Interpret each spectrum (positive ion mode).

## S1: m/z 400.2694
Strong (over 10%): m/z 400.2695 [C21H38NO6+ precursor], 85.0286 [C4H5O2+], 221.1539 [C14H21O2+], 60.0813 [C3H10N+], 203.1432 [C14H19O+], 175.1482 [C13H19+], 185.1326 [C14H17+], 119.0856 [C9H11+], 137.0961 [C9H13O+]
Weak (up to 10%): m/z 93.0699 [C7H9+], 144.1019 [C7H14NO2+], 123.0804 [C8H11O+], 95.0856 [C7H11+], 323.1850 [C18H27O5+ (C3H11NO lost)], 161.1326 [C12H17+], 121.1012 [C9H13+], 81.0701 [C6H9+], 222.1572
Result: Fragments are those of a acylcarnitine. Mass fits CAR 14:2;O2, C21H37NO6, as [M+H]+. Elutes at 215 s.

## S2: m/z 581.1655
Strong (over 10%): m/z 545.1444 [C30H25O10+ (2 H2O lost)], 149.0599 [C9H9O2+], 337.2519, 161.0599 [C10H9O2+], 177.0186 [C9H5O4+], 485.1224 [C28H21O8+ (C2H8O4 lost)], 509.3020, 484.1148 [C28H20O8+•], 527.3094, 203.0702 [C12H11O3+], 319.2417, 173.0558, 137.0598 [C8H9O2+], 546.1469, 159.1171 [C12H15+], 299.0911 [C17H15O5+], 355.2618, 527.1333 [C30H23O9+ (3 H2O lost)]
Result: The ion is C30H29O12+. Another ion of the same compound would help confirm this. (p = 0.96). Elutes at 216 s.

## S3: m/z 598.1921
Strong (over 10%): m/z 545.1442 [C30H25O10+ (2 H2O + NH3 lost)], 149.0599 [C9H9O2+], 161.0600 [C10H9O2+], 203.0703 [C12H11O3+], 195.0653 [C10H11O4+], 177.0185 [C9H5O4+], 546.1472, 484.1145 [C28H20O8+•], 485.1219 [C28H21O8+], 137.0598 [C8H9O2+], 519.1641 [C29H27O9+ (CH5NO3 lost)], 563.1550 [C30H27O11+ (H2O + NH3 lost)], 299.0910 [C17H15O5+], 181.0494 [C9H9O4+], 501.1566 [C29H25O8+ (CH7NO4 lost)], 527.1349 [C30H23O9+ (H9NO3 lost)], 499.1394 [C29H23O8+ (CH9NO4 lost)], 133.0284 [C8H5O2+]
Result: Ion C30H32NO12+, likely [M+NH4]+ of C30H28O12; structure open. (p = 0.98). Elutes at 216 s.

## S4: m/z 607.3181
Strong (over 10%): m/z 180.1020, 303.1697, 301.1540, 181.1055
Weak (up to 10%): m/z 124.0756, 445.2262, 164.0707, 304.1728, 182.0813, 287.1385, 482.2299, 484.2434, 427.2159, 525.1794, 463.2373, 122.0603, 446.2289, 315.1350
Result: No annotation. Elutes at 217 s.

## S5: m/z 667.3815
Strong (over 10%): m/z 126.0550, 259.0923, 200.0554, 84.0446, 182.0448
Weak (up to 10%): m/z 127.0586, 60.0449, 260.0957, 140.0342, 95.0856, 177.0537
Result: Unassigned. Elutes at 217 s.

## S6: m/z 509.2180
Strong (over 10%): m/z 411.2508 [C24H36NaO4+ (H2O4S lost)], 429.2614 [C24H38NaO5+ (SO3 lost)], 412.2538, 430.2643
Weak (up to 10%): m/z 184.0735, 100.0757, 120.0657, 109.1013 [C8H13+], 353.1136, 81.0700, 95.0854, 107.0855, 159.1167, 145.1009, 150.0913, 121.1011, 455.2898, 93.0699
Result: Ion C24H38NaO8S+, likely [M+Na]+ of C24H38O8S; structure open. Class: Steroids and steroid derivatives. (p = 0.95). Elutes at 218 s.
Structure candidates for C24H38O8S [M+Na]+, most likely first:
CC(CCC(=O)O)C1CCC2C3C(O)CC4CC(OS(=O)(=O)O)CCC4(C)C3CC(=O)C12C (in silico): 13%
CC(CCC(=O)O)C1CCC2C3C(OS(=O)(=O)O)CC4CC(=O)CCC4(C)C3CC(O)C12C: 13%
CC(CCC(=O)O)C1CCC2C3C(=O)CC4CC(O)CCC4(C)C3CC(OS(=O)(=O)O)C12C (in silico): 3%
not listed: 71%

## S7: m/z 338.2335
Strong (over 10%): m/z 85.0286 [C4H5O2+], 338.2325 [C19H32NO4+ precursor], 279.1585 [C16H23O4+ (C3H9N lost)], 257.1534 [C17H21O2+ (C2H11NO2 lost)], 149.1326 [C11H17+], 81.0701 [C6H9+], 95.0856 [C7H11+]
Weak (up to 10%): m/z 321.2187, 93.0700 [C7H9+], 109.1012 [C8H13+], 107.0856 [C8H11+], 60.0812 [C3H10N+], 123.1167 [C9H15+], 79.0545 [C6H7+], 239.1427 [C17H19O+ (C2H13NO3 lost)], 121.1012 [C9H13+], 135.1168 [C10H15+], 95.0490 [C6H7O+]
Result: [M+H]+ of CAR 12:3, C19H31NO4 (rule-based lipid annotation). Elutes at 218 s.

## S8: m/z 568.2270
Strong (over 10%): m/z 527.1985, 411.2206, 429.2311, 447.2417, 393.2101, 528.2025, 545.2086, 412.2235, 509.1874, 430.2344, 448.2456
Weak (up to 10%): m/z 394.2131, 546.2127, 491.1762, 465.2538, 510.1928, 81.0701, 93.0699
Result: No annotation. Elutes at 221 s.

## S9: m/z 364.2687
Strong (over 10%): m/z 293.2105 [C18H29O3+ (H9NO3 lost)], 275.2001 [C18H27O2+ (H11NO4 lost)], 311.2209 [C18H31O4+ (2 H2O + NH3 lost)], 294.2138, 276.2034, 81.0700 [C6H9+], 95.0855 [C7H11+], 121.1012 [C9H13+]
Weak (up to 10%): m/z 109.1012 [C8H13+], 257.1898, 265.2158 [C17H29O2+ (CH9NO4 lost)], 133.1012 [C10H13+], 153.0910 [C9H13O2+], 167.1066 [C10H15O2+], 93.0698 [C7H9+], 159.1168 [C12H15+], 312.2237, 67.0545 [C5H7+]
Result: Ion C18H38NO6+, likely [M+NH4]+ of C18H34O6; structure open. Class: Fatty Acyls. (p = 0.98). Elutes at 222 s.
Structure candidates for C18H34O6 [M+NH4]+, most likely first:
Phloionic acid, O=C(O)CCCCCCCC(O)C(O)CCCCCCCC(=O)O: 46%
not listed: 54%

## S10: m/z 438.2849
Strong (over 10%): m/z 85.0285 [C4H5O2+], 438.2850 [C24H40NO6+ precursor], 123.0440 [C7H7O2+], 277.1793 [C17H25O3+], 60.0812 [C3H10N+]
Weak (up to 10%): m/z 163.0754 [C10H11O2+], 379.2116 [C21H31O6+ (C3H9N lost)], 278.1827, 144.1018 [C7H14NO2+], 249.1848, 86.0319, 124.0474, 149.0598, 295.1897, 177.0910
Result: CAR 17:4;O2, C24H39NO6, [M+H]+; acylcarnitine by its class-specific fragments. Elutes at 222 s.

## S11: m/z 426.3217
Strong (over 10%): m/z 355.2632 [C24H35O2+ (H9NO3 lost)], 356.2665, 373.2737 [C24H37O3+ (2 H2O + NH3 lost)]
Weak (up to 10%): m/z 374.2769, 337.2527 [C24H33O+ (H11NO4 lost)], 213.1637 [C16H21+], 84.0809, 159.1168 [C12H15+], 245.1533, 145.1011 [C11H13+], 319.2416, 147.1167 [C11H15+], 199.1478 [C15H19+], 107.0856, 133.1011, 95.0855, 227.1435, 81.0700
Result: The ion is C24H44NO5+. (p = 1.00). Elutes at 222 s.

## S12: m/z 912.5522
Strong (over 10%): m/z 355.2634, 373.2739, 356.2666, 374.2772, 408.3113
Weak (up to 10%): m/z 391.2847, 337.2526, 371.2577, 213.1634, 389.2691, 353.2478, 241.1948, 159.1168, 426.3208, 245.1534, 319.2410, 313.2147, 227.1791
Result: Unassigned. Elutes at 224 s.

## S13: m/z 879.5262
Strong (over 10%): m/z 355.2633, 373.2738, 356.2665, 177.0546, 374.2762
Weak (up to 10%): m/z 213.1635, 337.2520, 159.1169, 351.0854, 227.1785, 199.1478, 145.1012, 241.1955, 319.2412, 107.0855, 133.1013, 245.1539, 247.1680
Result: Unassigned. Elutes at 224 s.

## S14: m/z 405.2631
Strong (over 10%): m/z 351.2319 [C24H31O2+ (3 H2O lost)], 369.2424 [C24H33O3+ (2 H2O lost)], 323.2365 [C23H31O+ (CH6O4 lost)], 305.2255 [C23H29+], 352.2352, 387.2530 [C24H35O4+ (H2O lost)], 333.2209 [C24H29O+ (H8O4 lost)], 370.2457, 159.1168 [C12H15+], 195.1167 [C15H15+], 243.1378 [C16H19O2+], 197.1324 [C15H17+], 95.0855 [C7H11+], 97.0648, 107.0855 [C8H11+], 211.1479 [C16H19+], 306.2289, 209.1325 [C16H17+]
Result: [M+H]+, C24H36O5, CC(CCC(=O)O)C1CCC2C3C(=O)CC4CC(O)CCC4(C)C3CC(=O)C12C, 3a-7,12-diketo-cholanic-acid [level 2]. (Steroids and steroid derivatives). Elutes at 224 s.

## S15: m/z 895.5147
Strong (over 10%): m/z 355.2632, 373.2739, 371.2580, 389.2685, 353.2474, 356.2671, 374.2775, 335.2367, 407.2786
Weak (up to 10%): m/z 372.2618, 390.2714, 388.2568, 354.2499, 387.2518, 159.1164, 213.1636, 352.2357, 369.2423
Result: Unassigned. Elutes at 225 s.

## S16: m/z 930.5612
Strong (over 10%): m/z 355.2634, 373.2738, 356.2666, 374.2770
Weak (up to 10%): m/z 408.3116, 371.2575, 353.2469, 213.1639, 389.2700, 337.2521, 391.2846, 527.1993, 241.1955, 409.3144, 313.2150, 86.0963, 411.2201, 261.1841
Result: Unassigned. Elutes at 225 s.

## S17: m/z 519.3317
Strong (over 10%): m/z 175.1480 [C13H19+], 187.1480 [C14H19+], 173.1325 [C13H17+], 159.1169 [C12H15+], 145.1011 [C11H13+], 119.0854 [C9H11+], 95.0855 [C7H11+], 133.1011 [C10H13+], 147.1168 [C11H15+], 107.0854 [C8H11+], 233.1534, 121.1011 [C9H13+], 199.1481 [C15H19+], 215.1431, 105.0699 [C8H9+], 263.1628, 483.3097 [C30H43O5+ (2 H2O lost)], 501.3161
Result: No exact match. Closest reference: 9-acetyl-17-hydroxy-10,14-dimethyl-20-oxahexacyclo[11.9.0.0<2,10>.0<4,9>.0<14, 19>.0<19,21>]docosane, CC(=O)C12CCCCC1CC1C3CC4OC45CC(O)CCC5(C)C3CCC12C ([M+H]+ 387.2894), shifted by +132.0423 (+C5H8O4). 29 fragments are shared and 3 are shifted. Formula C30H46O7, [M+H]+. Treat the relationship as a lead only. Elutes at 225 s.

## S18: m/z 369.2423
Strong (over 10%): m/z 369.2426 [C24H33O3+ precursor], 351.2319 [C24H31O2+ (H2O lost)], 305.2256 [C23H29+ (CH2O2 + H2O lost)], 323.2365 [C23H31O+ (CH2O2 lost)], 352.2402 [C24H32O2+•], 334.2377, 333.2210 [C24H29O+ (2 H2O lost)], 159.1170 [C12H15+], 95.0855 [C7H11+], 195.1168 [C15H15+], 324.2400, 147.1168 [C11H15+], 197.1323 [C15H17+]
Weak (up to 10%): m/z 93.0699 [C7H9+], 211.1480 [C16H19+], 306.2284, 243.1378 [C16H19O2+], 157.1011 [C12H13+]
Result: The ion is C24H33O3+. Class: Steroids and steroid derivatives. Possibly formed in the source. (p = 1.00) Possibly an in-source product of S14. Elutes at 226 s.

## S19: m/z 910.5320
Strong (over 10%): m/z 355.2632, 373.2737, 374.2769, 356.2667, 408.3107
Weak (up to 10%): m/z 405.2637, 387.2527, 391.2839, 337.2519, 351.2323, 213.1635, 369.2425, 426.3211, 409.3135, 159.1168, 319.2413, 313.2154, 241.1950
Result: Unassigned. Elutes at 226 s.

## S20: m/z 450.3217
Strong (over 10%): m/z 355.2634 [C24H35O2+ (C2H9NO3 lost)], 137.0456, 81.0700 [C6H9+], 99.0804 [C6H11O+], 95.0858 [C7H11+], 107.0856 [C8H11+], 123.0551, 450.3177 [C26H44NO5+ precursor], 109.1011 [C8H13+], 147.1168 [C11H15+], 159.1174 [C12H15+], 119.0855 [C9H11+], 133.1011 [C10H13+], 121.1010 [C9H13+], 157.1012 [C12H13+], 141.0658, 85.0285 [C4H5O2+], 131.0854 [C10H11+]
Result: The ion is C26H44NO5+. (p = 1.00). Elutes at 227 s.

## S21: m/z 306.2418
Strong (over 10%): m/z 306.2421 [C19H32NO2+ precursor], 147.0440 [C9H7O2+], 80.0496 [C5H6N+]
Weak (up to 10%): m/z 144.0808 [C10H10N+], 69.0702 [C5H9+], 95.0854 [C7H11+], 119.0491 [C8H7O+], 81.0700 [C6H9+], 121.1015, 83.0858, 107.0855, 81.0529, 97.1012, 109.0647, 93.0698, 233.1295, 109.1013
Result: The ion is C19H32NO2+. (p = 0.98). Elutes at 228 s.

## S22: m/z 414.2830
Strong (over 10%): m/z 414.2833 [C22H40NO6+ precursor], 85.0285 [C4H5O2+], 235.1694 [C15H23O2+], 60.0812 [C3H10N+], 121.1012 [C9H13+], 133.1011 [C10H13+], 81.0701 [C6H9+], 93.0699 [C7H9+], 95.0856 [C7H11+], 119.0855 [C9H11+], 107.0855 [C8H11+], 199.1481 [C15H19+], 189.1637 [C14H21+], 217.1589 [C15H21O+], 109.1012 [C8H13+], 137.0963 [C9H13O+]
Weak (up to 10%): m/z 67.0545 [C5H7+], 144.1019 [C7H14NO2+]
Result: Lipid: CAR 15:2;O2 (C22H39NO6, [M+H]+). Elutes at 230 s.

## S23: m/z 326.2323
Strong (over 10%): m/z 86.0965 [C5H12N+], 132.1019 [C6H14NO2+], 135.1167 [C10H15+], 177.1273 [C12H17O+], 133.1005 [C10H13+], 93.0699 [C7H9+], 149.1325 [C11H17+]
Weak (up to 10%): m/z 326.2323 [C18H32NO4+ precursor], 308.2211 [C18H30NO3+ (H2O lost)], 262.2162 [C17H28NO+ (CH2O2 + H2O lost)], 107.0855 [C8H11+], 159.1168, 81.0700 [C6H9+], 128.1069 [C7H14NO+], 83.0492 [C5H7O+], 95.0855 [C7H11+], 280.2264 [C17H30NO2+ (CH2O2 lost)], 79.0544 [C6H7+]
Result: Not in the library, but it fragments like JA-L-Ile (CCC=CCC1C(=O)CCC1CC(=O)NC(C(=O)O)C(C)CC) offset by +2.0157 = +H2. 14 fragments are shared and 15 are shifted. Likely C18H31NO4, observed as [M+H]+. The formula is firmer than the structure. Elutes at 234 s.

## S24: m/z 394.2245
Strong (over 10%): m/z 81.0700 [C6H9+], 95.0855 [C7H11+], 67.0546 [C5H7+], 277.2158, 359.1888 [C18H31O5S+ (H2O + NH3 lost)], 109.1012 [C8H13+], 93.0699 [C7H9+], 279.2312, 121.1012 [C9H13+], 135.1168 [C10H15+], 70.0655, 107.0855 [C8H11+], 123.1168 [C9H15+], 149.1326 [C11H17+], 69.0702 [C5H9+], 377.2792, 119.0855 [C9H11+], 79.0544 [C6H7+]
Result: The ion is C18H36NO6S+. Class: Fatty Acyls. (p = 0.97). Elutes at 235 s.

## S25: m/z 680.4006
Strong (over 10%): m/z 487.3418 [C30H47O5+], 441.3359 [C29H45O3+], 109.1012 [C8H13+], 149.0961 [C10H13O+], 488.3445, 217.1589 [C15H21O+], 175.1482 [C13H19+], 135.1167 [C10H15+], 161.1324 [C12H17+], 187.1482 [C14H19+], 201.1636 [C15H21+], 469.3316 [C30H45O4+], 199.1479 [C15H19+], 95.0854 [C7H11+], 173.1326 [C13H17+], 159.1169 [C12H15+], 119.0855 [C9H11+], 189.1637 [C14H21+]
Result: Ion C36H58NO11+, likely [M+NH4]+ of C36H54O11; structure open. (p = 0.98). Elutes at 235 s.

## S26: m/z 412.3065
Strong (over 10%): m/z 341.2477 [C23H33O2+ (H9NO3 lost)], 359.2583 [C23H35O3+ (2 H2O + NH3 lost)], 342.2510, 412.3091 [C23H42NO5+ precursor], 85.0285 [C4H5O2+], 323.2368 [C23H31O+ (H11NO4 lost)]
Weak (up to 10%): m/z 159.1169 [C12H15+], 360.2615, 81.0701 [C6H9+], 95.0855 [C7H11+], 107.0855 [C8H11+], 213.1638 [C16H21+], 281.2256 [C21H29+], 161.1326 [C12H17+], 118.0862, 147.1168 [C11H15+], 133.1015 [C10H13+], 119.0855 [C9H11+]
Result: The ion is C23H42NO5+. Class: Steroids and steroid derivatives. (p = 1.00). Elutes at 237 s.

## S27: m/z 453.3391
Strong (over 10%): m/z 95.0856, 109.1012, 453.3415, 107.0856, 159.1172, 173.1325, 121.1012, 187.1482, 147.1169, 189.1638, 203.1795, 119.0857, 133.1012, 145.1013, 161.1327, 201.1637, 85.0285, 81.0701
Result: Not annotated. Elutes at 238 s.

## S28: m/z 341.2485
Strong (over 10%): m/z 341.2474 [C23H33O2+ precursor], 85.0285 [C4H5O2+], 95.0855 [C7H11+], 81.0700 [C6H9+], 107.0854 [C8H11+], 109.1012 [C8H13+], 121.1011 [C9H13+], 171.1171 [C13H15+], 93.0699 [C7H9+], 133.1013 [C10H13+], 147.1167 [C11H15+], 173.1327 [C13H17+], 159.1173 [C12H15+], 213.1636 [C16H21+], 145.1012 [C11H13+], 105.0697 [C8H9+], 69.0702 [C5H9+], 119.0854 [C9H11+]
Result: The ion is C23H33O2+. (p = 1.00) May be an in-source fragment of S26. Elutes at 239 s.

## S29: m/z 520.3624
Strong (over 10%): m/z 467.3154 [C30H43O4+ (2 H2O + NH3 lost)], 175.1482 [C13H19+], 173.1325 [C13H17+], 95.0855 [C7H11+], 221.1537 [C14H21O2+], 229.1587 [C16H21O+], 159.1169 [C12H15+], 485.3260 [C30H45O5+ (H2O + NH3 lost)], 145.1011 [C11H13+], 201.1636 [C15H21+], 187.1480 [C14H19+], 421.3100 [C29H41O2+ (CH9NO4 lost)], 119.0855 [C9H11+], 449.3047 [C30H41O3+ (H9NO3 lost)], 147.1168 [C11H15+], 121.1011 [C9H13+], 247.1690 [C16H23O2+], 107.0855 [C8H11+]
Result: Ion C30H50NO6+, likely [M+NH4]+ of C30H46O6; structure open. (p = 0.97). Elutes at 239 s.
Structure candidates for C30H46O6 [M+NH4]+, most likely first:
ilexgeninA, CC1CCC2(C(=O)O)CCC3(C)C(=CCC4C5(C)CCC(O)C(C)(C(=O)O)C5CCC43C)C2C1(C)O: 11%
1-Hydroxy-2-oxopomolic acid, CC1CCC2(C(=O)O)CCC3(C)C(=CCC4C5(C)C(O)C(=O)C(O)C(C)(C)C5CCC43C)C2C1(C)O: 7%
not listed: 82%

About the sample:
Source: Mus musculus
MS platform: Q Exactive
Preparation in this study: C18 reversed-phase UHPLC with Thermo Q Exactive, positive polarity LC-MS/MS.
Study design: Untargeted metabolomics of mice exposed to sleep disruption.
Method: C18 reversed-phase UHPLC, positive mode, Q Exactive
Strain: C57BL/6N
Treatment: sleep disruption (group not specified)
Dataset: ONR MouseStudy
Keywords: Sleep disruption
